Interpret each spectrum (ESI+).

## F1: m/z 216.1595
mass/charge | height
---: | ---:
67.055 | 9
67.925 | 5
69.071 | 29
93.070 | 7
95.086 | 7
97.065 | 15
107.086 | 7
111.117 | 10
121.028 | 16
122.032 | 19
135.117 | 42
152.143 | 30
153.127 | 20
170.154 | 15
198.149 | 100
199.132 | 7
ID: Likely formula C11H21NO3 ([M+H]+, ion C11H22NO3+). Eluted at 310 s.
Ranked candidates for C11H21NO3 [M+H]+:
  0.12 11-amino-11-oxoundecanoic acid, NC(=O)CCCCCCCCCC(=O)O (in silico)
  0.88 other
Peak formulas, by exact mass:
  m/z 198.149 C11H20NO2+ (loss of H2O)
  m/z 170.154 C10H20NO+ (loss of CH2O2)
  m/z 153.127 C10H17O+ (loss of CH5NO2)
  m/z 152.143 C10H18N+ (loss of CH2O2 + H2O)
  m/z 135.117 C10H15+ (loss of CH7NO3)
  m/z 111.117 C8H15+
  m/z 107.086 C8H11+
  m/z 97.065 C6H9O+
  m/z 95.086 C7H11+
  m/z 93.070 C7H9+
  m/z 69.071 C5H9+
  m/z 67.055 C5H7+

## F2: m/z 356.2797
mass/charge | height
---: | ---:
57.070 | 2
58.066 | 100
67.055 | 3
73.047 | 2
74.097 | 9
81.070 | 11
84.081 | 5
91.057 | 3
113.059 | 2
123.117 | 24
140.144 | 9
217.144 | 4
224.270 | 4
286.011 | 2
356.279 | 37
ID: Likely formula C20H37NO4 ([M+H]+, ion C20H38NO4+). Likely class: Fatty Acyls. Eluted at 365 s.
Ranked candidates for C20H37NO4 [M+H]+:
  0.11 COC(=O)CCCCCCCCC(=O)OC1CC(C)(C)NC(C)(C)C1 (in silico)
  0.03 CCC(C)(CC(C)(C)C(=O)OC)C(=O)OC1CC(C)(C)NC(C)(C)C1
  0.86 other
Peak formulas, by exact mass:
  m/z 356.279 C20H38NO4+ (precursor)
  m/z 140.144 C9H18N+
  m/z 123.117 C9H15+
  m/z 84.081 C5H10N+
  m/z 81.070 C6H9+
  m/z 74.097 C4H12N+
  m/z 58.066 C3H8N+

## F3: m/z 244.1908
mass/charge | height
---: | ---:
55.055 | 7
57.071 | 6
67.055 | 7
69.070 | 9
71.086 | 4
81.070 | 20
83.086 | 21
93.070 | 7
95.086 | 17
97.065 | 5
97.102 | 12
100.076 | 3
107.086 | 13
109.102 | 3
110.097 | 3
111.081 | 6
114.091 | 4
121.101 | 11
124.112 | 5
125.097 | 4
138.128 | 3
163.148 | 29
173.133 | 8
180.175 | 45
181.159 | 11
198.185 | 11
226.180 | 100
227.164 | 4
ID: Likely formula C13H25NO3 ([M+H]+, ion C13H26NO3+). Likely class: Fatty Acyls. Eluted at 407 s.
Ranked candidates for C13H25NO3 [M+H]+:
  0.21 13-amino-13-oxotridecanoic acid, NC(=O)CCCCCCCCCCCC(=O)O (in silico)
  0.79 other
Peak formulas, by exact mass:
  m/z 226.180 C13H24NO2+ (loss of H2O)
  m/z 198.185 C12H24NO+ (loss of CH2O2)
  m/z 181.159 C12H21O+ (loss of CH5NO2)
  m/z 180.175 C12H22N+ (loss of CH2O2 + H2O)
  m/z 173.133 C13H17+ (loss of H9NO3)
  m/z 163.148 C12H19+ (loss of CH7NO3)
  m/z 125.097 C8H13O+
  m/z 124.112 C8H14N+
  m/z 121.101 C9H13+
  m/z 111.081 C7H11O+
  m/z 107.086 C8H11+
  m/z 97.102 C7H13+
  m/z 97.065 C6H9O+
  m/z 95.086 C7H11+
  m/z 93.070 C7H9+
  m/z 83.086 C6H11+
  m/z 81.070 C6H9+
  m/z 71.086 C5H11+
  m/z 69.070 C5H9+
  m/z 67.055 C5H7+
  m/z 57.071 C4H9+
  m/z 55.055 C4H7+

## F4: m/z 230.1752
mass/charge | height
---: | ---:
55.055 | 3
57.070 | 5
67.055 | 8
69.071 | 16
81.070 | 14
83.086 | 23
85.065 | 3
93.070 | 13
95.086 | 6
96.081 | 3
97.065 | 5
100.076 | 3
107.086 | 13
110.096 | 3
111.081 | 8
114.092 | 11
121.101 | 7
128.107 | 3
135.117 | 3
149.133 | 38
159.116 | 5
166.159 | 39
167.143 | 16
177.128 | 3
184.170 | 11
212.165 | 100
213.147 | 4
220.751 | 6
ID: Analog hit: Dodecanedioic acid | O=C(O)CCCCCCCCCCC(=O)O | [M+H]+ | delta -0.9840 | +HN -O. 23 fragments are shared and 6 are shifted. Ion C12H24NO3+, neutral C12H23NO3. Treat the relationship as a lead only. Eluted at 360 s.
Peak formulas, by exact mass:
  m/z 212.165 C12H22NO2+ (loss of H2O)
  m/z 184.170 C11H22NO+ (loss of CH2O2)
  m/z 177.128 C12H17O+ (loss of 2 H2O + NH3)
  m/z 167.143 C11H19O+ (loss of CH5NO2)
  m/z 166.159 C11H20N+ (loss of CH2O2 + H2O)
  m/z 149.133 C11H17+ (loss of CH7NO3)
  m/z 135.117 C10H15+ (loss of C2H9NO3)
  m/z 128.107 C7H14NO+
  m/z 121.101 C9H13+
  m/z 114.092 C6H12NO+
  m/z 111.081 C7H11O+
  m/z 110.096 C7H12N+
  m/z 107.086 C8H11+
  m/z 100.076 C5H10NO+
  m/z 97.065 C6H9O+
  m/z 96.081 C6H10N+
  m/z 95.086 C7H11+
  m/z 93.070 C7H9+
  m/z 85.065 C5H9O+
  m/z 83.086 C6H11+
  m/z 81.070 C6H9+
  m/z 69.071 C5H9+
  m/z 67.055 C5H7+
  m/z 57.070 C4H9+
  m/z 55.055 C4H7+

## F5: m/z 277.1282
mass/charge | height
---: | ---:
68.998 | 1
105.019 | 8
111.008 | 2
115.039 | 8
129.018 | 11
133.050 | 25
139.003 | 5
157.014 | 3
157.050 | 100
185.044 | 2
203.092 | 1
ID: Level 2: Triethyl citrate | C12H20O7 | [M+H]+ | CCOC(=O)CC(O)(CC(=O)OCC)C(=O)OCC. (Organic acids and derivatives / Carboxylic acids and derivatives). Eluted at 358 s.
Peak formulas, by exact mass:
  m/z 203.092 C9H15O5+ (loss of C3H6O2)
  m/z 157.050 C7H9O4+
  m/z 133.050 C5H9O4+
  m/z 129.018 C5H5O4+
  m/z 115.039 C5H7O3+
  m/z 111.008 C5H3O3+
  m/z 105.019 C3H5O4+
  m/z 68.998 C3HO2+

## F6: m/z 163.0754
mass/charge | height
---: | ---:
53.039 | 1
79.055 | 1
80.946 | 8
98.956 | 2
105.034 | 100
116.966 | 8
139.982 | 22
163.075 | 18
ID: Ion formula C10H11O2+; adduct and structure open. May be an in-source fragment. Eluted at 405 s.
Peak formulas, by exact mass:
  m/z 163.075 C10H11O2+ (precursor)
  m/z 105.034 C7H5O+ (loss of C3H6O)

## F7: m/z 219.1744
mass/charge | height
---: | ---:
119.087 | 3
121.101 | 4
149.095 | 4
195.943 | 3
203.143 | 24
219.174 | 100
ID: Ion formula C15H23O+; adduct and structure open. Eluted at 337 s.
Peak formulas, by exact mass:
  m/z 219.174 C15H23O+ (precursor)
  m/z 203.143 C14H19O+ (loss of CH4)
  m/z 121.101 C9H13+ (loss of C6H10O)
  m/z 119.087 C9H11+

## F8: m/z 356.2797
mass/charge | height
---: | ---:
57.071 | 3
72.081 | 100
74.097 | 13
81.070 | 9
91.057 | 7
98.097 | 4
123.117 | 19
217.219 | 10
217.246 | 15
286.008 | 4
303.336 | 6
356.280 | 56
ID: Likely formula C20H37NO4 ([M+H]+, ion C20H38NO4+). Likely class: Fatty Acyls. Eluted at 301 s.
Ranked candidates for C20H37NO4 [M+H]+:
  0.48 CN1C(C)(C)CC(OC(=O)CCCCCCCCC(=O)O)CC1(C)C
  0.10 CN1CCC(OC(=O)CCCCCCCCC(=O)O)C(C)(C)C1(C)C
  0.04 CN1CC(C)(C)C(OC(=O)CCCCCCCCC(=O)O)CC1(C)C
  0.38 other
Peak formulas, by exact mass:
  m/z 356.280 C20H38NO4+ (precursor)
  m/z 123.117 C9H15+
  m/z 81.070 C6H9+
  m/z 74.097 C4H12N+
  m/z 72.081 C4H10N+

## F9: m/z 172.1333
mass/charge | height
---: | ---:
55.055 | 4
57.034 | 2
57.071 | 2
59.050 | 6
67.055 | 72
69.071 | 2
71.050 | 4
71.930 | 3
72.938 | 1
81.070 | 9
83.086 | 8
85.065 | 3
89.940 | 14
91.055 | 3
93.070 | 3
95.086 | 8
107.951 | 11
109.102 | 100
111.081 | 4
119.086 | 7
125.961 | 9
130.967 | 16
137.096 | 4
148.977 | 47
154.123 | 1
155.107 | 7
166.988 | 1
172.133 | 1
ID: Likely formula C9H14O2 ([M+NH4]+, ion C9H18NO2+). Eluted at 379 s.
Peak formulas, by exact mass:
  m/z 172.133 C9H18NO2+ (precursor)
  m/z 155.107 C9H15O2+ (loss of NH3)
  m/z 137.096 C9H13O+ (loss of H2O + NH3)
  m/z 119.086 C9H11+ (loss of 2 H2O + NH3)
  m/z 109.102 C8H13+ (loss of CH5NO2)
  m/z 95.086 C7H11+ (loss of C2H7NO2)
  m/z 83.086 C6H11+ (loss of C3H7NO2)
  m/z 81.070 C6H9+ (loss of C3H9NO2)
  m/z 71.050 C4H7O+
  m/z 67.055 C5H7+
  m/z 59.050 C3H7O+
  m/z 55.055 C4H7+

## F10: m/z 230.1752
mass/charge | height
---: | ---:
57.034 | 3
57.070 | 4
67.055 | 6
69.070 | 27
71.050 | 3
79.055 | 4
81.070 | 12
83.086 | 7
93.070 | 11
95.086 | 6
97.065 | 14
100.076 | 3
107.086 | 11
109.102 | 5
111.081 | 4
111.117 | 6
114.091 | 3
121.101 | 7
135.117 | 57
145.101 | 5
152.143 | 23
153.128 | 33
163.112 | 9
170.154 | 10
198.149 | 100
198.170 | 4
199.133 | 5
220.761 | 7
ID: Likely formula C12H23NO3 ([M+H]+, ion C12H24NO3+). Likely class: Fatty Acyls. Eluted at 404 s.
Peak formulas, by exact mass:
  m/z 199.133 C11H19O3+ (loss of CH5N)
  m/z 198.149 C11H20NO2+ (loss of CH4O)
  m/z 170.154 C10H20NO+ (loss of C2H4O2)
  m/z 163.112 C11H15O+ (loss of CH9NO2)
  m/z 153.128 C10H17O+ (loss of C2H7NO2)
  m/z 152.143 C10H18N+ (loss of C2H6O3)
  m/z 135.117 C10H15+ (loss of C2H9NO3)
  m/z 121.101 C9H13+
  m/z 111.117 C8H15+
  m/z 109.102 C8H13+
  m/z 107.086 C8H11+
  m/z 97.065 C6H9O+
  m/z 95.086 C7H11+
  m/z 93.070 C7H9+
  m/z 83.086 C6H11+
  m/z 81.070 C6H9+
  m/z 79.055 C6H7+
  m/z 69.070 C5H9+
  m/z 67.055 C5H7+

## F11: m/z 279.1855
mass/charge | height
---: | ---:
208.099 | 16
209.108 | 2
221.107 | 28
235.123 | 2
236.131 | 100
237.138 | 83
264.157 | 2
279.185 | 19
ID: Likely formula C19H22N2 ([M+H]+, ion C19H23N2+). Eluted at 386 s.
Ranked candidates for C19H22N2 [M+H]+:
  0.10 CCN(c1ccc(-c2cc3ccccc3[nH]2)cc1)C(C)C (in silico)
  0.90 other
Peak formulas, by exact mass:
  m/z 279.185 C19H23N2+ (precursor)
  m/z 237.138 C16H17N2+ (loss of C3H6)
  m/z 236.131 C16H16N2+•
  m/z 221.107 C15H13N2+ (loss of C4H10)
  m/z 208.099 C14H12N2+•

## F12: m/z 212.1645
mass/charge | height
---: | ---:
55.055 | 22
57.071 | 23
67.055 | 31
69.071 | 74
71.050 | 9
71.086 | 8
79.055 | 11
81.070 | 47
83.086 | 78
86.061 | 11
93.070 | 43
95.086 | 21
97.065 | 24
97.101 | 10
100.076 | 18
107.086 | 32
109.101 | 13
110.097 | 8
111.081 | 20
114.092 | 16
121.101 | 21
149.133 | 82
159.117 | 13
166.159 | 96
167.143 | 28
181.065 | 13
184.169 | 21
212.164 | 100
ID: Level 3: related to the [M+H-H2O]+ ion of Dodecanedioic acid, O=C(O)CCCCCCCCCCC(=O)O, with +HN -O (-0.9840 Da). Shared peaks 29, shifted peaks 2. That gives C12H22NO2+. Suggests O replaced by NH (such as acid to amide). Treat the relationship as a lead only. Eluted at 359 s.
Peak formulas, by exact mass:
  m/z 212.164 C12H22NO2+ (precursor)
  m/z 167.143 C11H19O+ (loss of CH3NO)
  m/z 166.159 C11H20N+ (loss of CH2O2)
  m/z 159.117 C12H15+ (loss of 2 H2O + NH3)
  m/z 149.133 C11H17+ (loss of CH5NO2)
  m/z 121.101 C9H13+ (loss of C3H9NO2)
  m/z 114.092 C6H12NO+ (loss of C6H10O)
  m/z 111.081 C7H11O+
  m/z 110.097 C7H12N+
  m/z 109.101 C8H13+
  m/z 107.086 C8H11+
  m/z 97.101 C7H13+
  m/z 97.065 C6H9O+
  m/z 95.086 C7H11+
  m/z 93.070 C7H9+
  m/z 83.086 C6H11+
  m/z 81.070 C6H9+
  m/z 79.055 C6H7+
  m/z 71.086 C5H11+
  m/z 71.050 C4H7O+
  m/z 69.071 C5H9+
  m/z 67.055 C5H7+
  m/z 57.071 C4H9+
  m/z 55.055 C4H7+

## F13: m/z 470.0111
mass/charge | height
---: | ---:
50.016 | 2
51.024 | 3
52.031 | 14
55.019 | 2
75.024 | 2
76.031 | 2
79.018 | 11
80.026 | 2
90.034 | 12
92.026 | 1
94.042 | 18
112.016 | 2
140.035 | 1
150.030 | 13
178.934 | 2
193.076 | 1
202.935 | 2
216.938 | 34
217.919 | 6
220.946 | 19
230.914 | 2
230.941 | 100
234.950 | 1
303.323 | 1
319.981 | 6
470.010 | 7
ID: Putatively Iodonitrotetrazolium (C19H13IN5O2, [M]+): c1(-c2ccccc2)nn(-c2ccc(I)cc2)[n+](-c2ccc([N+](=O)[O-])cc2)n1. (Organoheterocyclic compounds / Azoles). Eluted at 397 s.

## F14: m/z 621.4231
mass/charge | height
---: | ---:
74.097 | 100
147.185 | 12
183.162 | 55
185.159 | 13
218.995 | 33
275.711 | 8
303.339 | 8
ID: No confident match or formula. Eluted at 292 s.

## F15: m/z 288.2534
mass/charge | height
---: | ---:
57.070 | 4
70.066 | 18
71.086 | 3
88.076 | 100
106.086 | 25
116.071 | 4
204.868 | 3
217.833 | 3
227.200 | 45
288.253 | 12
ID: [M+H]+, C16H33NO3, CCCCCCCCCCCC(=O)N(CCO)CCO, Lauryl diethanolamide [level 2] The spectrum does not place double bonds or branches. (Fatty Acyls). Eluted at 450 s.
Peak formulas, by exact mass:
  m/z 288.253 C16H34NO3+ (precursor)
  m/z 227.200 C14H27O2+ (loss of C2H7NO)
  m/z 106.086 C4H12NO2+
  m/z 88.076 C4H10NO+
  m/z 71.086 C5H11+
  m/z 70.066 C4H8N+

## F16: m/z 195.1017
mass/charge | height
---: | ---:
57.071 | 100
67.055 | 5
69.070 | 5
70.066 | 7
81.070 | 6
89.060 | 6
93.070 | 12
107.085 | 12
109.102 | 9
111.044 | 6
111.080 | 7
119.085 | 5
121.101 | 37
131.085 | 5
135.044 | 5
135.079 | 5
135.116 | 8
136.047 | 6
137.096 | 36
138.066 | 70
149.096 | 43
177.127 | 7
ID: Ion formula C11H15O3+; adduct and structure open. Eluted at 361 s.
Peak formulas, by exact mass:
  m/z 149.096 C10H13O+ (loss of CH2O2)
  m/z 137.096 C9H13O+ (loss of C2H2O2)
  m/z 135.044 C8H7O2+ (loss of C3H8O)
  m/z 131.085 C10H11+ (loss of CH2O2 + H2O)
  m/z 121.101 C9H13+ (loss of C2H2O3)
  m/z 119.085 C9H11+ (loss of C2H4O3)
  m/z 111.080 C7H11O+ (loss of C4H4O2)
  m/z 111.044 C6H7O2+ (loss of C5H8O)
  m/z 109.102 C8H13+ (loss of C3H2O3)
  m/z 107.085 C8H11+ (loss of C3H4O3)
  m/z 93.070 C7H9+
  m/z 81.070 C6H9+
  m/z 69.070 C5H9+
  m/z 67.055 C5H7+
  m/z 57.071 C4H9+

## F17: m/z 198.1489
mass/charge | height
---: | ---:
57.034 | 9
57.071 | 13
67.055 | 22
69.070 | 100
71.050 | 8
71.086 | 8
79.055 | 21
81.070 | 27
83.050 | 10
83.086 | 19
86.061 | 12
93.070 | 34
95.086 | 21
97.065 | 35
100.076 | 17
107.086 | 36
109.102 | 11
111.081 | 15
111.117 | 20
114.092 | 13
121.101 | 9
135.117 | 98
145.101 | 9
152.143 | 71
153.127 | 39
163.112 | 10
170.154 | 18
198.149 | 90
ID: Tentative composition C11H20NO2+. Eluted at 310 s.
Peak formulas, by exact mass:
  m/z 198.149 C11H20NO2+ (precursor)
  m/z 170.154 C10H20NO+ (loss of CO)
  m/z 163.112 C11H15O+ (loss of H2O + NH3)
  m/z 153.127 C10H17O+ (loss of CH3NO)
  m/z 152.143 C10H18N+ (loss of CH2O2)
  m/z 145.101 C11H13+ (loss of 2 H2O + NH3)
  m/z 135.117 C10H15+ (loss of CH5NO2)
  m/z 121.101 C9H13+ (loss of C2H7NO2)
  m/z 114.092 C6H12NO+ (loss of C5H8O)
  m/z 111.117 C8H15+ (loss of C3H5NO2)
  m/z 111.081 C7H11O+ (loss of C4H9NO)
  m/z 109.102 C8H13+ (loss of C3H7NO2)
  m/z 107.086 C8H11+ (loss of C3H9NO2)
  m/z 100.076 C5H10NO+ (loss of C6H10O)
  m/z 97.065 C6H9O+
  m/z 95.086 C7H11+
  m/z 93.070 C7H9+
  m/z 86.061 C4H8NO+
  m/z 83.086 C6H11+
  m/z 83.050 C5H7O+
  m/z 81.070 C6H9+
  m/z 79.055 C6H7+
  m/z 71.086 C5H11+
  m/z 71.050 C4H7O+
  m/z 69.070 C5H9+
  m/z 67.055 C5H7+
  m/z 57.071 C4H9+
  m/z 57.034 C3H5O+

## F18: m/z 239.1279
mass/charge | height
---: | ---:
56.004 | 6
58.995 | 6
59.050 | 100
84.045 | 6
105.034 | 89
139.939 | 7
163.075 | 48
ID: Likely formula C13H18O4 ([M+H]+, ion C13H19O4+). Eluted at 404 s.
Ranked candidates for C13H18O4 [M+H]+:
  0.14 2-[2-(2-methoxyethoxy)ethoxy]-1-phenylethanone, COCCOCCOCC(=O)c1ccccc1
  0.09 1-(2-hydroxypropoxy)propan-2-yl benzoate, CC(O)COCC(C)OC(=O)c1ccccc1
  0.77 other
Peak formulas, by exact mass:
  m/z 163.075 C10H11O2+ (loss of C3H8O2)
  m/z 105.034 C7H5O+
  m/z 59.050 C3H7O+

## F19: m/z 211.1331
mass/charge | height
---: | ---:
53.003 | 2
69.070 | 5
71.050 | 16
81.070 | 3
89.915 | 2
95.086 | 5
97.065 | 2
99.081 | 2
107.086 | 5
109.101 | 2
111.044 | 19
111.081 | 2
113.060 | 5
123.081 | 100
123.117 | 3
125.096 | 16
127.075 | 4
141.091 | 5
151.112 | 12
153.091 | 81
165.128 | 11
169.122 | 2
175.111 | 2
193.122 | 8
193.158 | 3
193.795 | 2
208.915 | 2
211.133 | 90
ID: Ion formula C12H19O3+; adduct and structure open. Eluted at 367 s.
Peak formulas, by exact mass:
  m/z 211.133 C12H19O3+ (precursor)
  m/z 193.122 C12H17O2+ (loss of H2O)
  m/z 165.128 C11H17O+ (loss of CH2O2)
  m/z 153.091 C9H13O2+ (loss of C3H6O)
  m/z 151.112 C10H15O+ (loss of C2H4O2)
  m/z 141.091 C8H13O2+ (loss of C4H6O)
  m/z 127.075 C7H11O2+ (loss of C5H8O)
  m/z 125.096 C8H13O+ (loss of C4H6O2)
  m/z 123.081 C8H11O+ (loss of C4H8O2)
  m/z 113.060 C6H9O2+ (loss of C6H10O)
  m/z 111.044 C6H7O2+
  m/z 107.086 C8H11+
  m/z 95.086 C7H11+
  m/z 71.050 C4H7O+
  m/z 69.070 C5H9+

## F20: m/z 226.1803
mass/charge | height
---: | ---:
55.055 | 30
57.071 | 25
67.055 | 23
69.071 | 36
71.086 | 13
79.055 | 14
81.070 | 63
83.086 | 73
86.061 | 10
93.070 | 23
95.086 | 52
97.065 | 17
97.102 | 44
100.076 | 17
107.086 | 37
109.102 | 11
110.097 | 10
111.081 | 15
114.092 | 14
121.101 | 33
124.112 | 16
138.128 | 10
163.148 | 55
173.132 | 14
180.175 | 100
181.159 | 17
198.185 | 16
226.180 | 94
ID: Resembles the [M+H-H2O]+ spectrum of FA 13:1;O2 (m/z 227.1642); the precursor differs by +HN -O. 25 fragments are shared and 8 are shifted. That gives C13H24NO2+. Reads as O replaced by NH (such as acid to amide). Treat the relationship as a lead only. Eluted at 405 s.
Peak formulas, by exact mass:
  m/z 226.180 C13H24NO2+ (precursor)
  m/z 181.159 C12H21O+ (loss of CH3NO)
  m/z 180.175 C12H22N+ (loss of CH2O2)
  m/z 163.148 C12H19+ (loss of CH5NO2)
  m/z 138.128 C9H16N+ (loss of C4H8O2)
  m/z 124.112 C8H14N+
  m/z 121.101 C9H13+
  m/z 114.092 C6H12NO+
  m/z 111.081 C7H11O+
  m/z 110.097 C7H12N+
  m/z 109.102 C8H13+
  m/z 107.086 C8H11+
  m/z 100.076 C5H10NO+
  m/z 97.102 C7H13+
  m/z 97.065 C6H9O+
  m/z 95.086 C7H11+
  m/z 93.070 C7H9+
  m/z 83.086 C6H11+
  m/z 81.070 C6H9+
  m/z 79.055 C6H7+
  m/z 71.086 C5H11+
  m/z 69.071 C5H9+
  m/z 67.055 C5H7+
  m/z 57.071 C4H9+
  m/z 55.055 C4H7+

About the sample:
MS platform: Q Exactive
Study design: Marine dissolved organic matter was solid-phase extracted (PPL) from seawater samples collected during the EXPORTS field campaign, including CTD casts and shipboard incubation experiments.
Method: LC-MS/MS positive mode, Q Exactive
Run type: blank
Project: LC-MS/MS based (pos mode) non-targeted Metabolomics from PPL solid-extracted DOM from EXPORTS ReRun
